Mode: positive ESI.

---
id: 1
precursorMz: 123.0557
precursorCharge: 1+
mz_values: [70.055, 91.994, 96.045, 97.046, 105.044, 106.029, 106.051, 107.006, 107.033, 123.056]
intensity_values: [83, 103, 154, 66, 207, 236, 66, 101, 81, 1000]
ion: [null, null, "C5H6NO+ (HCN lost)", null, "C6H5N2+ (H2O lost)", "C6H4NO+ (NH3 lost)", null, null, null, "precursor"]
Annotation: Ion C6H7N2O+, likely [M+H]+ of C6H6N2O; structure open. Retention 0.4 min.
Candidates for C6H6N2O [M+H]+, with the chance of each: Nicotinamide, NC(=O)c1cccnc1, p=0.25; Picolinamide, NC(=O)c1ccccn1, p=0.09; 6-methanimidoyl-1H-pyridin-2-one, N=Cc1cccc(=O)[nH]1, p=0.05; 5-methanimidoyl-1H-pyridin-2-one, N=Cc1ccc(=O)[nH]c1, p=0.05; none of these, p=0.56

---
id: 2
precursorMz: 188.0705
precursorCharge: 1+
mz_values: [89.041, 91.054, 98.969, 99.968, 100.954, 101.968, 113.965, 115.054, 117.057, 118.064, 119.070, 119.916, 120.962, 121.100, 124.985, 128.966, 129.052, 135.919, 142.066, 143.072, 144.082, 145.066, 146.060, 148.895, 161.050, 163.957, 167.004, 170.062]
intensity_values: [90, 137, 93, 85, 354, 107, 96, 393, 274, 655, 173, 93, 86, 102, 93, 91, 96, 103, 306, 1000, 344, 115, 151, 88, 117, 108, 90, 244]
ion: [null, "C7H7+ (C4H3NO2 lost)", null, null, null, null, null, "C9H7+ (C2H3NO2 lost)", null, "C8H8N+ (C3H2O2 lost)", null, null, null, null, null, null, null, null, null, null, "C10H10N+ (CO2 lost)", null, "C9H8NO+ (C2H2O lost)", null, null, null, null, null]
Annotation: Composition C11H10NO2+; not identified further. Retention 0.9 min.

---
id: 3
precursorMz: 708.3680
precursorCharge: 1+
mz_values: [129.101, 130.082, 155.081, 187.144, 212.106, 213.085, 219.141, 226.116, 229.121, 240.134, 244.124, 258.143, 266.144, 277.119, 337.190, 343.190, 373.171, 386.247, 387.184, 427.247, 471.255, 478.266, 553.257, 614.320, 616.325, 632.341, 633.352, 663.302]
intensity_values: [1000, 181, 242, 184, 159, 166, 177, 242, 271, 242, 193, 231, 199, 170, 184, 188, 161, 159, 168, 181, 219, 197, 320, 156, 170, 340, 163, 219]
ion: ["C6H13N2O+", null, null, "C9H19N2O2+", null, "C9H13N2O4+", null, null, null, null, "C14H15FN3+", null, null, null, null, null, null, null, null, null, null, null, null, null, null, null, null, "C38H40FN6O4+ (C2H7N lost)"]
Annotation: Ion C40H47FN7O4+; neutral C40H46FN7O4, RDBE 21; structure open. Retention 4.2 min.

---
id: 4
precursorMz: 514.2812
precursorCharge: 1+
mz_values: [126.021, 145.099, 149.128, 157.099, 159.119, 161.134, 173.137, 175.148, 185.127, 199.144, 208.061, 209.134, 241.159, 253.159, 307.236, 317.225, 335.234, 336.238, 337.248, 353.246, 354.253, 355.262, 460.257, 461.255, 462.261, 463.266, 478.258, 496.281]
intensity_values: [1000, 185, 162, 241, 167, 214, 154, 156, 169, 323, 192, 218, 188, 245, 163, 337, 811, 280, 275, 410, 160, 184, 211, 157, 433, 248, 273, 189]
ion: ["C2H8NO3S+", "C11H13+", null, "C12H13+", "C9H19S+", "C12H17+", "C10H21S+", "C13H19+", null, null, "C10H10NO4+", null, "C17H21O+", null, null, "C24H29+ (C2H15NO7S lost)", "C24H31O+ (C2H13NO6S lost)", null, null, "C24H33O2+ (C2H11NO5S lost)", null, null, null, "C23H41O7S+ (C3H3N lost)", null, "C26H39O7+ (H5NS lost)", "C26H40NO5S+ (2 H2O lost)", null]
Annotation: Composition C26H44NO7S+; not identified further. Class: Steroids and steroid derivatives. Retention 5.3 min.

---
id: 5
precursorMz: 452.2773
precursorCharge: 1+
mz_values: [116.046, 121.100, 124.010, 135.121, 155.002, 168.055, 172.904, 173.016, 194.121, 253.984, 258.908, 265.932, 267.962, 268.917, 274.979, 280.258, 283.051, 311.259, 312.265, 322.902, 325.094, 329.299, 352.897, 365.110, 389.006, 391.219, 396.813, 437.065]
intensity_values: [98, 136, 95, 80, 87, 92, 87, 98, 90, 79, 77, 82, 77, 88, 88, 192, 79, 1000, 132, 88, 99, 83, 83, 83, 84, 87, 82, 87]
ion: [null, "C9H13+", null, null, null, null, null, null, null, null, null, null, null, null, null, null, null, "C19H35O3+ (C2H8NO4P lost)", null, null, null, null, null, null, null, null, null, null]
Annotation: LPE 16:1, C21H42NO7P, [M+H]+; lysophosphatidylethanolamine by its class-specific fragments. Double-bond position and branching are not determined. Retention 8.1 min.

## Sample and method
Sample origin: Mus musculus
Mass spectrometer: maXis
Preparation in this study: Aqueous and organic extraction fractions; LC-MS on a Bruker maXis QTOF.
Run details: extract: aqueous
Project: Mouse dataset
Repository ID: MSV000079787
